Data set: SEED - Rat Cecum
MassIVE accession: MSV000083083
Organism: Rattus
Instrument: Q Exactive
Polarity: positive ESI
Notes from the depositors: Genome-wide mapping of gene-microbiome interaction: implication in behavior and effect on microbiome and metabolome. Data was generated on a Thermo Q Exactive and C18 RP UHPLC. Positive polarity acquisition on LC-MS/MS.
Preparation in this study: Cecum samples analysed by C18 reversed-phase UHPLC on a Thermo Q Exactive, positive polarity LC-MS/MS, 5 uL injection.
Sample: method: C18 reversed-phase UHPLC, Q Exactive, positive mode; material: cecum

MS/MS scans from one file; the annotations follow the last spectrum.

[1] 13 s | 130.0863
84.0808:100[C5H10N+ (loss of CH2O2)] 130.0862:38[C6H12NO2+ precursor] 112.1120:31 70.0654:25[C4H8N+ (loss of C2H4O2)] 84.0445:4[C4H6NO+ (loss of C2H6O)] 85.0841:4 113.1154:4 58.0656:4 72.0810:2
[2] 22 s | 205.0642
102.0372:100[C4H8NS+] 85.0285:98[C4H5O2+] 102.0549:55[C4H8NO2+] 85.0107:32[C4H5S+] 205.0640:20[C7H13N2O3S+ precursor] 60.0812:15[C3H10N+] 116.0164:13[C4H6NOS+ (loss of C3H7NO2)] 145.0495:12 188.0375:11[C7H10NO3S+ (loss of NH3)] 86.0318:6 84.0808:6[C5H10N+] 162.0218:5[C5H8NO3S+ (loss of C2H5N)] 72.0810:5[C4H10N+] 60.0448:5[C2H6NO+] 84.0445:4[C4H6NO+] 144.0114:4[C5H6NO2S+ (loss of C2H7NO)] 56.0500:4[C3H6N+] 144.1017:4 76.0215:4 130.0858:3 58.9953:3 129.1016:3 118.0859:3 126.0547:2 76.0394:2
[3] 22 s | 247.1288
86.0964:100[C5H12N+] 72.0810:53[C4H10N+] 84.0809:47[C5H10N+] 200.1282:33 147.1127:27[C6H15N2O2+] 118.0860:26[C5H12NO2+] 70.0655:23[C4H8N+] 129.1024:23[C6H13N2O+] 130.0862:20[C6H12NO2+] 230.1018:18[C10H16NO5+ (loss of NH3)] 100.0758:17[C5H10NO+] 228.1230:17 84.0444:17[C4H6NO+] 175.1191:16 101.0598:16[C5H9O2+] 130.0499:15[C5H8NO3+] 247.1294:14[C10H19N2O5+ precursor] 85.0284:7[C4H5O2+] 147.0767:6[C5H11N2O3+] 158.0925:6 60.0561:5 184.0967:5[C9H14NO3+ (loss of CH5NO2)] 229.1262:5 55.0546:5[C4H7+] 56.0499:5[C3H6N+] 74.0601:5[C3H8NO+] 148.0605:4[C5H10NO4+ (loss of C5H9NO)] 201.1308:4

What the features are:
1 (130.0863): C6H12NO2+; most likely C6H11NO2 as [M+H]+. No structure assigned. Likely class: Carboxylic acids and derivatives.
Structure candidates for C6H11NO2 [M+H]+, most likely first: Pipecolic acid, O=C(O)C1CCCCN1 0.35; N-Methyl-L-proline, CN1CCCC1C(=O)O 0.04; other 0.61
2 (205.0642): Ion formula C7H13N2O3S+; adduct and structure open. Likely class: Carboxylic acids and derivatives.
Structure candidates for C7H12N2O3S [M+H]+, most likely first: 2-[(2-methyl-1,3-thiazolidine-4-carbonyl)amino]acetic acid, CC1NC(C(=O)NCC(=O)O)CS1 0.08; C=CSCC(N)C(=O)NCC(=O)O (in silico) 0.04; other 0.88
3 (247.1288): C10H19N2O5+; most likely C10H18N2O5 as [M+H]+. No structure assigned. Likely class: Carboxylic acids and derivatives.
Structure candidates for C10H18N2O5 [M+H]+, most likely first: gamma-glutamylvaline, CC(C)C(NC(=O)CCC(N)C(=O)O)C(=O)O 0.24; 2-amino-5-[[(1S)-1-carboxybutyl]amino]-5-oxopentanoic acid, CCCC(NC(=O)CCC(N)C(=O)O)C(=O)O 0.17; other 0.59
